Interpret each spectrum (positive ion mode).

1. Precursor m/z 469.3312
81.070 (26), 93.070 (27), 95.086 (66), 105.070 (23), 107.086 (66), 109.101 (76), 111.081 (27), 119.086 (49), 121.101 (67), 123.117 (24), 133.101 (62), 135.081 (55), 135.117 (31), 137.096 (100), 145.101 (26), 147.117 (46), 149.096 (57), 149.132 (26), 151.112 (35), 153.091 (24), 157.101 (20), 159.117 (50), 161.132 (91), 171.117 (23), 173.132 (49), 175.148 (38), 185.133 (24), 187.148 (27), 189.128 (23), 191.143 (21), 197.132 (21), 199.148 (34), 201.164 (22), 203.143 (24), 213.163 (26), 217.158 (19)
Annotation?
Level 3: C30H44O4 | [M+H]+ | CC1(C(=O)O)CCC2(C)CCC3(C)C(=C2C1)CC(=O)C1C2(C)CCC(=O)C(C)(C)C2CCC13C or isomer. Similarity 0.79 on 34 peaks. Retention time: 4.2 min.
Annotated peaks: 199.148: C15H19+; 197.132: C15H17+; 187.148: C14H19+; 175.148: C13H19+; 173.132: C13H17+; 171.117: C13H15+; 161.132: C12H17+; 159.117: C12H15+; 157.101: C12H13+; 149.132: C11H17+; 149.096: C10H13O+; 137.096: C9H13O+; 135.081: C9H11O+; 119.086: C9H11+; 109.101: C8H13+; 107.086: C8H11+; 105.070: C8H9+; 95.086: C7H11+; 93.070: C7H9+; 81.070: C6H9+

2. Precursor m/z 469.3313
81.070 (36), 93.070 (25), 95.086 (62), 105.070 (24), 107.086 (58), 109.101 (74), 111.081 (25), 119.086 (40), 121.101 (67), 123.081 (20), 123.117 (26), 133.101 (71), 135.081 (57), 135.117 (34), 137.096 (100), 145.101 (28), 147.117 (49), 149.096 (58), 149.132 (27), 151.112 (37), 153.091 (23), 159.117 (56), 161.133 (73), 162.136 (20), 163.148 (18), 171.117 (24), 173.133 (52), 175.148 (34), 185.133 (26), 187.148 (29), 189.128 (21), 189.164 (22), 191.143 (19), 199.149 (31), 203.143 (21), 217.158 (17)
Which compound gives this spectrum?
C30H44O4, [M+H]+: CC1(C(=O)O)CCC2(C)CCC3(C)C(=C2C1)CC(=O)C1C2(C)CCC(=O)C(C)(C)C2CCC13C or an isomer (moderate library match). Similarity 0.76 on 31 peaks. Retention time: 4.2 min.
Annotated peaks: 217.158: C15H21O+; 199.149: C15H19+; 189.164: C14H21+; 187.148: C14H19+; 175.148: C13H19+; 173.133: C13H17+; 171.117: C13H15+; 163.148: C12H19+; 161.133: C12H17+; 159.117: C12H15+; 149.132: C11H17+; 149.096: C10H13O+; 137.096: C9H13O+; 135.081: C9H11O+; 123.081: C8H11O+; 119.086: C9H11+; 109.101: C8H13+; 107.086: C8H11+; 105.070: C8H9+; 95.086: C7H11+; 93.070: C7H9+; 81.070: C6H9+

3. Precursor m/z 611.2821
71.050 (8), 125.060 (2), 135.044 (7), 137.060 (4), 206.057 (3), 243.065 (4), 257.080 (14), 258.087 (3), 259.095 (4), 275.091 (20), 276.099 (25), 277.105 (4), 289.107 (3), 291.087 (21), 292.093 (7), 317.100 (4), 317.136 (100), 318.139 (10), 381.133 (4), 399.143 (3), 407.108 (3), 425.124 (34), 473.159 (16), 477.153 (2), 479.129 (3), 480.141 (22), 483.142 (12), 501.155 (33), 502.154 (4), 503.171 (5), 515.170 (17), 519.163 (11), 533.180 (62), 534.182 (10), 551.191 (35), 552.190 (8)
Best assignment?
No annotation. Retention time: 4.2 min.

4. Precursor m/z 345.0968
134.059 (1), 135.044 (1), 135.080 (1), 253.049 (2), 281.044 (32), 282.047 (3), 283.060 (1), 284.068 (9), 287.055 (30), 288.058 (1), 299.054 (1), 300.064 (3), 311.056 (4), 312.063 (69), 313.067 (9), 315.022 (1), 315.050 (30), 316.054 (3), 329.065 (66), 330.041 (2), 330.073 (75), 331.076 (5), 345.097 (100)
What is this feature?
santin, C18H16O7, [M+H]+, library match (level 2). SMILES COc1ccc(-c2oc3cc(O)c(OC)c(O)c3c(=O)c2OC)cc1. Compound class: Phenylpropanoids and polyketides / Flavonoids. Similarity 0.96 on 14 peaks. Retention time: 4.6 min.
Annotated peaks: 345.097: precursor; 330.073: C17H14O7+•; 329.065: C17H13O7+; 315.050: C16H11O7+; 312.063: C17H12O6+•; 311.056: C17H11O6+; 299.054: C16H11O6+; 287.055: C15H11O6+; 284.068: C16H12O5+•; 283.060: C16H11O5+; 281.044: C16H9O5+; 253.049: C15H9O4+; 135.044: C8H7O2+

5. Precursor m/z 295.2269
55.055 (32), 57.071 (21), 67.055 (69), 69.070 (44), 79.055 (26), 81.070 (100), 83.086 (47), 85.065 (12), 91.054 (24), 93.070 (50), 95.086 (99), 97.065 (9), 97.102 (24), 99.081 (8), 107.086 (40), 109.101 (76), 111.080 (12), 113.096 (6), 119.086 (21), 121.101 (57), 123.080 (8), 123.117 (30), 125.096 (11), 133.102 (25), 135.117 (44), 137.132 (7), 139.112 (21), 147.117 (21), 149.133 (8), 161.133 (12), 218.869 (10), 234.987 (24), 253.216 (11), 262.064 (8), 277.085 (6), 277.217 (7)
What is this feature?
Level 3: C18H30O3 | [M+H]+ | FA 18:3;O or isomer. Class: fatty acid. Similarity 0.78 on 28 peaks. Retention time: 4.7 min.
Annotated peaks: 277.217: C18H29O2+; 161.133: C12H17+; 149.133: C11H17+; 125.096: C8H13O+; 123.080: C8H11O+; 119.086: C9H11+; 113.096: C7H13O+; 109.101: C8H13+; 107.086: C8H11+; 99.081: C6H11O+; 97.102: C7H13+; 97.065: C6H9O+; 95.086: C7H11+; 93.070: C7H9+; 91.054: C7H7+; 83.086: C6H11+; 81.070: C6H9+; 79.055: C6H7+; 69.070: C5H9+; 67.055: C5H7+; 57.071: C4H9+; 55.055: C4H7+

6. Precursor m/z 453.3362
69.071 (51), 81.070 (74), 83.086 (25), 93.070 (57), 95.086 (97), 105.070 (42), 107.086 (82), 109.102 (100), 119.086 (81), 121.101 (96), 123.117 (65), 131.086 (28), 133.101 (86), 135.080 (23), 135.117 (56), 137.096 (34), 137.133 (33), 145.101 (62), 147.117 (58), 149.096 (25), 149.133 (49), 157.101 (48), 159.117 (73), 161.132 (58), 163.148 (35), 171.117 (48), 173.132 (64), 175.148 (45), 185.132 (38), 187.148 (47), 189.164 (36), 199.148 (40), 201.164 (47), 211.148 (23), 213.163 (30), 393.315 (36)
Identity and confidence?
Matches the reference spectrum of enoxolone. Formula C30H46O4, ion [M+H-H2O]+, structure CC1(C(=O)O)CCC2(C)CCC3(C)C(=CC(=O)C4C5(C)CCC(O)C(C)(C)C5CCC43C)C2C1. Belongs to Prenol lipids. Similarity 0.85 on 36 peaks. Retention time: 4.8 min.
Annotated peaks: 201.164: C15H21+; 199.148: C15H19+; 189.164: C14H21+; 187.148: C14H19+; 185.132: C14H17+; 175.148: C13H19+; 173.132: C13H17+; 171.117: C13H15+; 163.148: C12H19+; 161.132: C12H17+; 159.117: C12H15+; 157.101: C12H13+; 149.133: C11H17+; 149.096: C10H13O+; 135.080: C9H11O+; 131.086: C10H11+; 119.086: C9H11+; 109.102: C8H13+; 107.086: C8H11+; 105.070: C8H9+; 95.086: C7H11+; 93.070: C7H9+; 83.086: C6H11+; 81.070: C6H9+; 69.071: C5H9+

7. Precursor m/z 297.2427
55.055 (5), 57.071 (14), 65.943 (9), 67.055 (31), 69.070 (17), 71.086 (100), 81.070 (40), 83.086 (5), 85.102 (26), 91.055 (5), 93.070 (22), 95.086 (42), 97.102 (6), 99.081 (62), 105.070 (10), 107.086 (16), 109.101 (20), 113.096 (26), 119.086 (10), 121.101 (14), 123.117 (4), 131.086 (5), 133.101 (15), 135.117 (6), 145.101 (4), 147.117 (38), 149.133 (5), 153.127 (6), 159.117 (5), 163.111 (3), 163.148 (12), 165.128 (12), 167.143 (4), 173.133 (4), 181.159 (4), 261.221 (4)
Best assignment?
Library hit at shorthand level: FA 18:1;O2 | C18H34O4 | [M+H-H2O]+. The places of the oxygens and of any double bond are not determined. Belongs to fatty acid. Retention time: 4.9 min.
Annotated peaks: 181.159: C12H21O+; 167.143: C11H19O+; 165.128: C11H17O+; 163.148: C12H19+; 163.111: C11H15O+; 159.117: C12H15+; 153.127: C10H17O+; 149.133: C11H17+; 131.086: C10H11+; 119.086: C9H11+; 113.096: C7H13O+; 109.101: C8H13+; 107.086: C8H11+; 105.070: C8H9+; 99.081: C6H11O+; 97.102: C7H13+; 95.086: C7H11+; 93.070: C7H9+; 91.055: C7H7+; 85.102: C6H13+; 83.086: C6H11+; 81.070: C6H9+; 71.086: C5H11+; 69.070: C5H9+; 67.055: C5H7+; 57.071: C4H9+; 55.055: C4H7+

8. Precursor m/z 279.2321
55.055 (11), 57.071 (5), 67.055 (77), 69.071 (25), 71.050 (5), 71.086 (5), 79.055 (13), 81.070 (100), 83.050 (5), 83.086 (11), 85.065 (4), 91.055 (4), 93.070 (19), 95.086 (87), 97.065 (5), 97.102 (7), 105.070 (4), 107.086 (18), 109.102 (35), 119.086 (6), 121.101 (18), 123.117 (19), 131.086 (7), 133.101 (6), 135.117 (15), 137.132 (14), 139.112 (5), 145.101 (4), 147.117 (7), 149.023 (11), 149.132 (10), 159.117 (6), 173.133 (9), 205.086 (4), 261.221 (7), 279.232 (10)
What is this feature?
Lipid FA 18:2;O (C18H32O3, [M+H-H2O]+), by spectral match. Class: fatty acid. Retention time: 5.0 min.
Annotated peaks: 279.232: precursor; 261.221: C18H29O+; 149.132: C11H17+; 137.132: C10H17+; 131.086: C10H11+; 119.086: C9H11+; 109.102: C8H13+; 107.086: C8H11+; 105.070: C8H9+; 97.102: C7H13+; 97.065: C6H9O+; 95.086: C7H11+; 93.070: C7H9+; 91.055: C7H7+; 85.065: C5H9O+; 83.086: C6H11+; 83.050: C5H7O+; 81.070: C6H9+; 79.055: C6H7+; 71.086: C5H11+; 71.050: C4H7O+; 69.071: C5H9+; 67.055: C5H7+; 57.071: C4H9+; 55.055: C4H7+

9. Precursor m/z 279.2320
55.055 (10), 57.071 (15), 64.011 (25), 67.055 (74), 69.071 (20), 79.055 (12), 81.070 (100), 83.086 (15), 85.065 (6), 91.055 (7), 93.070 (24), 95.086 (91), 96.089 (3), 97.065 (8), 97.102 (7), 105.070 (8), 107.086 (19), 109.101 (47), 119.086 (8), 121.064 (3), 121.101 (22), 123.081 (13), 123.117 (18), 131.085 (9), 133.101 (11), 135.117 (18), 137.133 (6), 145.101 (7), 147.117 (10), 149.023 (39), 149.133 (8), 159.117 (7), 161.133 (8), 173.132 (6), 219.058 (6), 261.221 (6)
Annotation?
[M+H-H2O]+ of FA 18:2;O, C18H32O3; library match, given at the level the spectrum supports. Class: fatty acid. Retention time: 5.0 min.
Annotated peaks: 261.221: C18H29O+; 149.133: C11H17+; 137.133: C10H17+; 131.085: C10H11+; 123.081: C8H11O+; 119.086: C9H11+; 109.101: C8H13+; 107.086: C8H11+; 105.070: C8H9+; 97.102: C7H13+; 97.065: C6H9O+; 95.086: C7H11+; 93.070: C7H9+; 91.055: C7H7+; 85.065: C5H9O+; 83.086: C6H11+; 81.070: C6H9+; 79.055: C6H7+; 69.071: C5H9+; 67.055: C5H7+; 57.071: C4H9+; 55.055: C4H7+

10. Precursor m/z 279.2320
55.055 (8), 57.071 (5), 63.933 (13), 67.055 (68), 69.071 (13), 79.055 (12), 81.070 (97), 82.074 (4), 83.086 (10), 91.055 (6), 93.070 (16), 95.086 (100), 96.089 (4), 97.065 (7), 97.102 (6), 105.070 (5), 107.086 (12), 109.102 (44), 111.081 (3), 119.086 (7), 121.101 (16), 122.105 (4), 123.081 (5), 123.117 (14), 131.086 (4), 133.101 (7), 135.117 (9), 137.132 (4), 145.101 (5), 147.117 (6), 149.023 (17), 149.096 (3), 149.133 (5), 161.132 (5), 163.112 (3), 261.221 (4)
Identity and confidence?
Lipid FA 18:2;O (C18H32O3, [M+H-H2O]+), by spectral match. Class: fatty acid. Retention time: 5.1 min.
Annotated peaks: 261.221: C18H29O+; 163.112: C11H15O+; 149.133: C11H17+; 149.096: C10H13O+; 137.132: C10H17+; 131.086: C10H11+; 123.081: C8H11O+; 119.086: C9H11+; 111.081: C7H11O+; 109.102: C8H13+; 107.086: C8H11+; 105.070: C8H9+; 97.102: C7H13+; 97.065: C6H9O+; 95.086: C7H11+; 93.070: C7H9+; 91.055: C7H7+; 83.086: C6H11+; 81.070: C6H9+; 79.055: C6H7+; 69.071: C5H9+; 67.055: C5H7+; 57.071: C4H9+; 55.055: C4H7+

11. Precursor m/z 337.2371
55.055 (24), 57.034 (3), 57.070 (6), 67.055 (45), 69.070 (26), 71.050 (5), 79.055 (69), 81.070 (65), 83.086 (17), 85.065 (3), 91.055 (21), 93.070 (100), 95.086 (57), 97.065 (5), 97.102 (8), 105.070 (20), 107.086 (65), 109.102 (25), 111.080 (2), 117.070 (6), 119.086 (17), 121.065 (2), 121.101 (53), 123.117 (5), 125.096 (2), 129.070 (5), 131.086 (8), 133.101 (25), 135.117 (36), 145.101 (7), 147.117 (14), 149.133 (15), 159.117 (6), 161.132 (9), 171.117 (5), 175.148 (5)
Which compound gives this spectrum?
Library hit: Prostaglandin H1; C20H34O5; [M+H-H2O]+; CCCCCC(O)C=CC1C2CC(OO2)C1CCCCCCC(=O)O. Belongs to Fatty Acyls. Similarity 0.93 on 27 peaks. Retention time: 5.1 min.
Annotated peaks: 161.132: C12H17+; 149.133: C11H17+; 131.086: C10H11+; 119.086: C9H11+; 117.070: C9H9+; 109.102: C8H13+; 107.086: C8H11+; 105.070: C8H9+; 97.102: C7H13+; 97.065: C6H9O+; 95.086: C7H11+; 93.070: C7H9+; 91.055: C7H7+; 85.065: C5H9O+; 83.086: C6H11+; 81.070: C6H9+; 79.055: C6H7+; 69.070: C5H9+; 67.055: C5H7+; 57.070: C4H9+ (*CCCC); 55.055: C4H7+

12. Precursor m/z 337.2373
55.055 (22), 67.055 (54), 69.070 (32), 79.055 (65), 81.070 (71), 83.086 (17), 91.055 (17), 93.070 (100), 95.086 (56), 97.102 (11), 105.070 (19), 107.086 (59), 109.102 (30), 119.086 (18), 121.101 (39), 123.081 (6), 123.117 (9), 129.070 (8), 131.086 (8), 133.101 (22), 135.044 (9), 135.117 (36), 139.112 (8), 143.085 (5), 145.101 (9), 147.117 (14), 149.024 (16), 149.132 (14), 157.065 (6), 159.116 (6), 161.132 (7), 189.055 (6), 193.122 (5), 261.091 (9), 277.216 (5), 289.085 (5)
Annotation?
C20H34O5, seen as [M+H-H2O]+. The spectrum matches Prostaglandin H1, CCCCCC(O)C=CC1C2CC(OO2)C1CCCCCCC(=O)O (MSI level 2). (Lipids and lipid-like molecules > Fatty Acyls). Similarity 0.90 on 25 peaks. Retention time: 5.2 min.
Annotated peaks: 161.132: C12H17+; 149.132: C11H17+; 143.085: C11H11+; 131.086: C10H11+; 119.086: C9H11+; 109.102: C8H13+; 107.086: C8H11+; 105.070: C8H9+; 97.102: C7H13+; 95.086: C7H11+; 93.070: C7H9+; 91.055: C7H7+; 83.086: C6H11+; 81.070: C6H9+; 79.055: C6H7+; 69.070: C5H9+; 67.055: C5H7+; 55.055: C4H7+

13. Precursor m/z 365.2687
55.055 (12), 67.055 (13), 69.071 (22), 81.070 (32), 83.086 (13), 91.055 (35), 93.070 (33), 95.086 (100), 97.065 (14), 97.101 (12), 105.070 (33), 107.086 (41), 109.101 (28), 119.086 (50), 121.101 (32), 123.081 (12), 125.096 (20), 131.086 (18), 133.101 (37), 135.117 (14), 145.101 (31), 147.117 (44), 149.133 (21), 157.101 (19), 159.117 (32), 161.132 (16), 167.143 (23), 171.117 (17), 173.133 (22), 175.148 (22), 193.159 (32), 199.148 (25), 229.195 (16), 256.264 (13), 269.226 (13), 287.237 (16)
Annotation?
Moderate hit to [12-hydroxy-6-(hydroxymethyl)-10-methyl-2-(4-methylpent-3-enyl)dodeca-2,6,10-trienyl] acetate, CC(=O)OCC(=CCCC(=CCCC(C)=CCO)CO)CCC=C(C)C; C22H36O4 as [M+H]+. The formula is firmer than the structure. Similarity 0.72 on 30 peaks. Retention time: 5.2 min.
Annotated peaks: 199.148: C15H19+; 173.133: C13H17+; 171.117: C13H15+; 161.132: C12H17+; 159.117: C12H15+; 157.101: C12H13+; 131.086: C10H11+; 123.081: C8H11O+; 119.086: C9H11+; 109.101: C8H13+; 107.086: C8H11+; 105.070: C8H9+; 97.065: C6H9O+; 95.086: C7H11+; 93.070: C7H9+; 91.055: C7H7+; 81.070: C6H9+; 69.071: C5H9+; 67.055: C5H7+

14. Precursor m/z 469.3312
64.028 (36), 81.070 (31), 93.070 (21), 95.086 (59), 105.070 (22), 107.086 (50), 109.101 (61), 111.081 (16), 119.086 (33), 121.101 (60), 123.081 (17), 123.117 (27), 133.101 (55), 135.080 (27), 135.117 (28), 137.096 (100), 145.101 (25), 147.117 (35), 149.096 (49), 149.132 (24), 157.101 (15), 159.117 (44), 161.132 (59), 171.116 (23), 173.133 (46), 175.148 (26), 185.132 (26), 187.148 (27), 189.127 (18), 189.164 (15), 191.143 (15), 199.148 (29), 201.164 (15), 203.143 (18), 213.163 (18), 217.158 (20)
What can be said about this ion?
Level 3: C30H44O4 | [M+H]+ | CC1(C(=O)O)CCC2(C)CCC3(C)C(=C2C1)CC(=O)C1C2(C)CCC(=O)C(C)(C)C2CCC13C or isomer. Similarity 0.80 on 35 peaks. Retention time: 5.2 min.
Annotated peaks: 217.158: C15H21O+; 199.148: C15H19+; 189.164: C14H21+; 187.148: C14H19+; 175.148: C13H19+; 173.133: C13H17+; 171.116: C13H15+; 161.132: C12H17+; 159.117: C12H15+; 157.101: C12H13+; 149.132: C11H17+; 149.096: C10H13O+; 137.096: C9H13O+; 135.080: C9H11O+; 123.081: C8H11O+; 119.086: C9H11+; 109.101: C8H13+; 107.086: C8H11+; 105.070: C8H9+; 95.086: C7H11+; 93.070: C7H9+; 81.070: C6H9+

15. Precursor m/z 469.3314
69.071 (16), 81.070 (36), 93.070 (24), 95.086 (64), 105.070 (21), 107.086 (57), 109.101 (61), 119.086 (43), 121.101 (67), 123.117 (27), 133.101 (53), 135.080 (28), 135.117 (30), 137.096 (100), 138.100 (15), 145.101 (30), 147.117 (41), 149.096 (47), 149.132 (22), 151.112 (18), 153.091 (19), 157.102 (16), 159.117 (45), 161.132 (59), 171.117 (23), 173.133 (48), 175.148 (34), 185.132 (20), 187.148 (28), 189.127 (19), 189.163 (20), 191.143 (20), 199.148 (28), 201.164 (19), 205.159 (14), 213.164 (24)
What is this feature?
C30H44O4, [M+H]+: CC1(C(=O)O)CCC2(C)CCC3(C)C(=C2C1)CC(=O)C1C2(C)CCC(=O)C(C)(C)C2CCC13C or an isomer (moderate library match). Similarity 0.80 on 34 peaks. Retention time: 5.2 min.
Annotated peaks: 199.148: C15H19+; 189.163: C14H21+; 187.148: C14H19+; 175.148: C13H19+; 173.133: C13H17+; 171.117: C13H15+; 161.132: C12H17+; 159.117: C12H15+; 157.102: C12H13+; 149.132: C11H17+; 149.096: C10H13O+; 137.096: C9H13O+; 135.080: C9H11O+; 119.086: C9H11+; 109.101: C8H13+; 107.086: C8H11+; 105.070: C8H9+; 95.086: C7H11+; 93.070: C7H9+; 81.070: C6H9+; 69.071: C5H9+

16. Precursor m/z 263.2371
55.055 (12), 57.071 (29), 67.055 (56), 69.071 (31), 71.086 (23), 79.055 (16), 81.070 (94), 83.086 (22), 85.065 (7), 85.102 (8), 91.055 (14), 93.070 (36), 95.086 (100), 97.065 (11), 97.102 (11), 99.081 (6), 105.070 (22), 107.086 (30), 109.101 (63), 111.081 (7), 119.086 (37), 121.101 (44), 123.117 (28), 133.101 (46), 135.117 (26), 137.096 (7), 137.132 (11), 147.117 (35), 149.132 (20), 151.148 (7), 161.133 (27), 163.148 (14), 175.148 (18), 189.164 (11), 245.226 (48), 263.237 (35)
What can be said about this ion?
2,4,6-Tri-tert-butylphenol, C18H30O, [M+H]+, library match (level 2). SMILES CC(C)(C)c1cc(C(C)(C)C)c(O)c(C(C)(C)C)c1 No standard was run, so an isomer is possible. Belongs to Benzenoids > Benzene and substituted derivatives. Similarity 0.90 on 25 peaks. Retention time: 5.4 min.
Annotated peaks: 263.237: precursor; 245.226: C18H29+; 189.164: C14H21+; 175.148: C13H19+; 163.148: C12H19+; 161.133: C12H17+; 149.132: C11H17+; 119.086: C9H11+; 109.101: C8H13+; 107.086: C8H11+; 105.070: C8H9+; 95.086: C7H11+; 93.070: C7H9+; 91.055: C7H7+; 83.086: C6H11+; 81.070: C6H9+; 79.055: C6H7+; 69.071: C5H9+; 67.055: C5H7+; 57.071: C4H9+; 55.055: C4H7+

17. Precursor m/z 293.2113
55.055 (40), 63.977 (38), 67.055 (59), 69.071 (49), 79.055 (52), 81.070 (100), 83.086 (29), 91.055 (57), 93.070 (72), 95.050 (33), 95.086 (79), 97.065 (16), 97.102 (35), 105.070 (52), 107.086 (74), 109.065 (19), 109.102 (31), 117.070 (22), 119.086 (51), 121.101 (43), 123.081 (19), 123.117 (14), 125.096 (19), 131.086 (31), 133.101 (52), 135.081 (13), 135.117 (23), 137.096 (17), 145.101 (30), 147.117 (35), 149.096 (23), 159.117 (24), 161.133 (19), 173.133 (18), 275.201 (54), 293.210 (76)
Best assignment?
[M+H-H2O]+ of FA 18:3;O2, C18H30O4; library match, given at the level the spectrum supports. Belongs to fatty acid. Retention time: 5.4 min.
Annotated peaks: 293.210: precursor; 275.201: C18H27O2+; 159.117: C12H15+; 149.096: C10H13O+; 137.096: C9H13O+; 135.081: C9H11O+; 131.086: C10H11+; 125.096: C8H13O+; 123.081: C8H11O+; 119.086: C9H11+; 117.070: C9H9+; 109.102: C8H13+; 109.065: C7H9O+; 107.086: C8H11+; 105.070: C8H9+; 97.102: C7H13+; 97.065: C6H9O+; 95.086: C7H11+; 95.050: C6H7O+; 93.070: C7H9+; 91.055: C7H7+; 83.086: C6H11+; 81.070: C6H9+; 79.055: C6H7+; 69.071: C5H9+; 67.055: C5H7+; 55.055: C4H7+

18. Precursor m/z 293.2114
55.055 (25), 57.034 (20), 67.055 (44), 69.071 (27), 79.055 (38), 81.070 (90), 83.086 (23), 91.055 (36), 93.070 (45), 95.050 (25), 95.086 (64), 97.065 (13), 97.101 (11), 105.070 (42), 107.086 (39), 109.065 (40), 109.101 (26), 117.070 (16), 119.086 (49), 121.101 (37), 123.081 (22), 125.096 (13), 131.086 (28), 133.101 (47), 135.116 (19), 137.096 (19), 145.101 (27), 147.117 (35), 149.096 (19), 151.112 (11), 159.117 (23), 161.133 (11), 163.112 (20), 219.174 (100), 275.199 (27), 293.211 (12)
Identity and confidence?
Level 4: C18H29O3+. Retention time: 5.5 min.
Annotated peaks: 293.211: precursor; 219.174: C15H23O+; 163.112: C11H15O+; 161.133: C12H17+; 159.117: C12H15+; 151.112: C10H15O+; 149.096: C10H13O+; 137.096: C9H13O+; 131.086: C10H11+; 125.096: C8H13O+; 123.081: C8H11O+; 119.086: C9H11+; 117.070: C9H9+; 109.101: C8H13+; 109.065: C7H9O+; 107.086: C8H11+; 105.070: C8H9+; 97.101: C7H13+; 97.065: C6H9O+; 95.086: C7H11+; 95.050: C6H7O+; 93.070: C7H9+; 91.055: C7H7+; 83.086: C6H11+; 81.070: C6H9+; 79.055: C6H7+; 69.071: C5H9+; 67.055: C5H7+; 57.034: C3H5O+; 55.055: C4H7+

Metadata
Species: Euphorbiaceae
Mass spectrometer: Q-Exactive Plus
Preparation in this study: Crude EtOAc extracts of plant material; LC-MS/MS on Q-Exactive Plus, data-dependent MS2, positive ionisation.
Extract: ethyl acetate
Material: plant crude extract
Setting: New Caledonia
Method: Q-Exactive Plus, ddMS2, positive mode
Dataset: New Caledonian Euphorbiaceae part2
Repository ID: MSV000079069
